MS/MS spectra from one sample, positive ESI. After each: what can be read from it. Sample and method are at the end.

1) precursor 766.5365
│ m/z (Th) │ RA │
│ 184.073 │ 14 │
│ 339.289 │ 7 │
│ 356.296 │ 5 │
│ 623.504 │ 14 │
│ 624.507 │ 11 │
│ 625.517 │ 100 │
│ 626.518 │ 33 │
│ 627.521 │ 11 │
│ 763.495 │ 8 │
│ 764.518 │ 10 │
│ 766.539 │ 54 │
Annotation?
The ion is C43H77NO8P+. Likely class: Glycerophospholipids. Estimated probability 0.99. Observed at 11.0 min.
Peaks: 184.073 C5H15NO4P+; 339.289 C21H39O3+; 356.296 C24H38NO+; 623.504 C41H67O4+; 624.507 C37H71NO4P+; 625.517 C41H69O4+; 766.539 precursor

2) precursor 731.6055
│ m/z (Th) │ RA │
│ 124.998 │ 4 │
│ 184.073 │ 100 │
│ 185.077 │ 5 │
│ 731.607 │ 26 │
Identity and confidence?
The ion is C41H84N2O6P+. Likely class: Sphingolipids. Estimated probability 1.00. Observed at 12.3 min.
Peaks: 124.998 C4HN2O3+; 184.073 C5H15NO4P+; 731.607 precursor

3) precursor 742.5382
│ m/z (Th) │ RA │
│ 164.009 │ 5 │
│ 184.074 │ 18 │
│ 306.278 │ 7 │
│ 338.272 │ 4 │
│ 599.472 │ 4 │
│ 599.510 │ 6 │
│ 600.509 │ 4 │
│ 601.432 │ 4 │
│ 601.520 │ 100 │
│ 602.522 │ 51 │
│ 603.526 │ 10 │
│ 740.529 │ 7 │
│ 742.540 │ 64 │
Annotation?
The ion is C41H77NO8P+. Estimated probability 1.00. Observed at 11.7 min.
Peaks: 306.278 C20H36NO+; 600.509 C35H71NO4P+; 601.520 C39H69O4+; 602.522 C35H73NO4P+; 742.540 precursor

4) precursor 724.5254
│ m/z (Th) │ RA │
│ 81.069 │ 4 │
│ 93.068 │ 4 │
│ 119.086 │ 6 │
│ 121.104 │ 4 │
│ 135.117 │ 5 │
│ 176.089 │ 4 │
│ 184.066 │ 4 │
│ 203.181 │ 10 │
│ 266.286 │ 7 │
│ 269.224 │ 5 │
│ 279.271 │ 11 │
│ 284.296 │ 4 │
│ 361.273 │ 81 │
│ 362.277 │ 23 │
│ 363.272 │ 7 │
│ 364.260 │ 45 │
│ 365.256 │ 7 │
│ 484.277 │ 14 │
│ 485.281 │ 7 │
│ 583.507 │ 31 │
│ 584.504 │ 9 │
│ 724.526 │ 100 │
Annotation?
Lipid PE O-36:5 (C41H74NO7P, [M+H]+); chains and positions are not fixed. Estimated probability 0.93. Observed at 11.8 min.
Peaks: 81.069 C6H9+; 135.117 C10H15+; 269.224 C20H29+; 361.273 C23H37O3+; 484.277 C25H43NO6P+; 583.507 C39H67O3+; 584.504 C38H66NO3+; 724.526 precursor

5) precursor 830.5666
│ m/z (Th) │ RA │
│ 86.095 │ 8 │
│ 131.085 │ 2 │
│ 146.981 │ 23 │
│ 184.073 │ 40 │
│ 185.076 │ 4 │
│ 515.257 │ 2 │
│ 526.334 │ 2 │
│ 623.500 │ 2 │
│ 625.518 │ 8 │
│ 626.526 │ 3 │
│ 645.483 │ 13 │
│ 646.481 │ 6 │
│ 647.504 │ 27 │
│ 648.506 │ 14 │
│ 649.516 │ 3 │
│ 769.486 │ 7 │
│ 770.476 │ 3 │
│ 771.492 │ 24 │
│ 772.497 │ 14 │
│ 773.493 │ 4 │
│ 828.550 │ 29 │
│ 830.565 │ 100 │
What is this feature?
The ion is C46H82NNaO8P+. Estimated probability 0.94. Observed at 11.8 min.
Peaks: 86.095 C5H12N+; 131.085 C10H11+; 146.981 C2H5NaO4P+; 647.504 C43H67O4+; 771.492 C43H73NaO8P+ (C3H9N lost); 772.497 C43H74NaO8P+•; 830.565 precursor

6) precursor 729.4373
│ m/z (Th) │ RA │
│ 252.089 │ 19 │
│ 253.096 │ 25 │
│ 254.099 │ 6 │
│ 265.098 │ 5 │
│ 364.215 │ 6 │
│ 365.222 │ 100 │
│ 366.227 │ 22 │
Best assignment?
The ion is C46H57N4O4+. Likely class: Anthracenes. Estimated probability 0.98. Observed at 11.1 min.
Peaks: 252.089 C15H12N2O2+•; 253.096 C15H13N2O2+; 265.098 C16H13N2O2+; 365.222 C23H29N2O2+

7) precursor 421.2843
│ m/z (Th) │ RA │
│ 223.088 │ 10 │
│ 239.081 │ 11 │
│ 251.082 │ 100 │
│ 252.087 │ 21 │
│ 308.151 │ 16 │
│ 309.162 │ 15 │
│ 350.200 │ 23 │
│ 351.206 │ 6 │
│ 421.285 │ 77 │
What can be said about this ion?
Likely formula C27H36N2O2 ([M+H]+, ion C27H37N2O2+). Estimated probability 0.95. Observed at 12.4 min.
Candidates for C27H36N2O2 [M+H]+, with the chance of each: 1-(2-ethylhexylamino)-4-(pentylamino)anthracene-9,10-dione, CCCCCNc1ccc(NCC(CC)CCCC)c2c1C(=O)c1ccccc1C2=O: 10%; CCCCCCCCNc1ccc(NCCCCC)c2c1C(=O)c1ccccc1C2=O (in silico): 9%; CCCCC(CC)CNc1ccc(NCCC(C)C)c2c1C(=O)c1ccccc1C2=O: 9%; not listed: 72%
Peaks: 239.081 C14H11N2O2+; 251.082 C15H11N2O2+; 308.151 C19H20N2O2+•; 350.200 C22H26N2O2+•; 421.285 precursor

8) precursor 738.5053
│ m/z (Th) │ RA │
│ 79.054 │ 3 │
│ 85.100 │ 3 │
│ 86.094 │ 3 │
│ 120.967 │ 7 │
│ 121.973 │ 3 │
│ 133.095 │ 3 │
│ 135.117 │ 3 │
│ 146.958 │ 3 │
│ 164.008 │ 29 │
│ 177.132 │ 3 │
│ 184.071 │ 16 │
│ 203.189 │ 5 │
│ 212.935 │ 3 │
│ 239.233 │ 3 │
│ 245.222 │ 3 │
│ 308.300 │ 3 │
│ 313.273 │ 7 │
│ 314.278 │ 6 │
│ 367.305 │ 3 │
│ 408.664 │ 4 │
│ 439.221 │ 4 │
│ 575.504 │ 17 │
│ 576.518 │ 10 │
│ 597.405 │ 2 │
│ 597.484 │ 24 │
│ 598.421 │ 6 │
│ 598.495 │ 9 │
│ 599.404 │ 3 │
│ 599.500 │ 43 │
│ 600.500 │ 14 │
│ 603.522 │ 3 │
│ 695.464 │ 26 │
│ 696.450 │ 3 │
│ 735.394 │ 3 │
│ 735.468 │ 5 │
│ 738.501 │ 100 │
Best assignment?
The ion is C39H74NNaO8P+. This ion alone may not settle the call. Estimated probability 0.98. Observed at 11.4 min.
Peaks: 79.054 C6H7+; 85.100 C6H13+; 135.117 C10H15+; 164.008 C2H8NNaO4P+; 313.273 C19H37O3+; 439.221 C21H37NaO6P+; 575.504 C37H67O4+; 597.405 C37H58O4P+; 599.500 C37H68NaO4+; 600.500 C38H66NO4+; 695.464 C37H69NaO8P+ (C2H5N lost); 696.450 C36H68NNaO8P+ (C3H6 lost); 738.501 precursor

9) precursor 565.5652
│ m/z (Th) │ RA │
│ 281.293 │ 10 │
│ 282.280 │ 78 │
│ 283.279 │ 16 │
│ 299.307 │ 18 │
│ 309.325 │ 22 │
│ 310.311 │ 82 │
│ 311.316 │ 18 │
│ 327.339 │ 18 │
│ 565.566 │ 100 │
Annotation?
Likely formula C36H72N2O2 ([M+H]+, ion C36H73N2O2+). Likely class: Fatty Acyls. Estimated probability 0.98. Observed at 12.7 min.
Candidates for C36H72N2O2 [M+H]+, with the chance of each: N-[2-(hexadecanoylamino)ethyl]octadecanamide, CCCCCCCCCCCCCCCCCC(=O)NCCNC(=O)CCCCCCCCCCCCCCC: 52%; not listed: 48%
Peaks: 281.293 C18H37N2+; 299.307 C18H39N2O+; 309.325 C20H41N2+; 310.311 C20H40NO+; 565.566 precursor

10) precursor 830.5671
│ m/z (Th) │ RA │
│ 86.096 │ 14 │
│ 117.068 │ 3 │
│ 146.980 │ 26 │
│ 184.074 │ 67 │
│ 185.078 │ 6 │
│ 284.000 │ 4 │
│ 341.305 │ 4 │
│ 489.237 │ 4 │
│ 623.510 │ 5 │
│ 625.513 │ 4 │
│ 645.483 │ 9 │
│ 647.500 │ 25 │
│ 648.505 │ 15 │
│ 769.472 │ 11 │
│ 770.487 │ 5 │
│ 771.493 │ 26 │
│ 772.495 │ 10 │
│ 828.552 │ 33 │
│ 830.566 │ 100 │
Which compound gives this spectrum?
The ion is C46H82NNaO8P+. Estimated probability 0.94. Observed at 12.4 min.
Peaks: 86.096 C5H12N+; 117.068 C9H9+; 146.980 C2H5NaO4P+; 341.305 C21H41O3+; 489.237 C25H39NaO6P+; 771.493 C43H73NaO8P+ (C3H9N lost); 830.566 precursor

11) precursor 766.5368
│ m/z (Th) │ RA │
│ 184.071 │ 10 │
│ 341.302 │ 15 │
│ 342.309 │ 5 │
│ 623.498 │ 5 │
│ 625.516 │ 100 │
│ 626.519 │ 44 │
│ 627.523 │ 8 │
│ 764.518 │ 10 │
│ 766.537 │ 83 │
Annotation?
The ion is C43H77NO8P+. Likely class: Glycerophospholipids. Estimated probability 1.00. Observed at 11.8 min.
Peaks: 184.071 C5H15NO4P+; 341.302 C21H41O3+; 625.516 C41H69O4+; 766.537 precursor

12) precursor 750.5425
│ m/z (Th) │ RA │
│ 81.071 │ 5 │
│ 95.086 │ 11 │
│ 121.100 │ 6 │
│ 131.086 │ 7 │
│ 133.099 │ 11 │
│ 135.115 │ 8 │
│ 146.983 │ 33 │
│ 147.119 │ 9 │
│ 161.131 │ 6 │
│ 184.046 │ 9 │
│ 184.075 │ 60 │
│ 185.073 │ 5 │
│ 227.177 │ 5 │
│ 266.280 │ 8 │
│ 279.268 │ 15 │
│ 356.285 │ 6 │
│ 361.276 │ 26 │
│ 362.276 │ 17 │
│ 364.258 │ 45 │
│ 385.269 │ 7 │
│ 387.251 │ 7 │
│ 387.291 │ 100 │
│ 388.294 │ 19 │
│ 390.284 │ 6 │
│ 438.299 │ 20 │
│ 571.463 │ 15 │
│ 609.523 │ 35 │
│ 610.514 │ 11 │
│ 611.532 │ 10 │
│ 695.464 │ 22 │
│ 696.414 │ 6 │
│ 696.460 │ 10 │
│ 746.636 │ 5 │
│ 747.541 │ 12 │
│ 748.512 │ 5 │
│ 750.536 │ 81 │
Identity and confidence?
The ion is C43H77NO7P+. Likely class: Glycerophospholipids. Estimated probability 0.99. Observed at 11.9 min.
Peaks: 95.086 C7H11+; 121.100 C9H13+; 131.086 C10H11+; 146.983 C4H4O4P+; 184.075 C12H10NO+; 279.268 C19H35O+; 361.276 C26H35N+•; 364.258 C18H39NO4P+; 385.269 C18H42O6P+; 387.291 C28H37N+•; 438.299 C21H45NO6P+; 609.523 C41H69O3+; 750.536 precursor

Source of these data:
Species: Mus musculus
MS platform: maXis
Health: autism spectrum disorder model
Dataset: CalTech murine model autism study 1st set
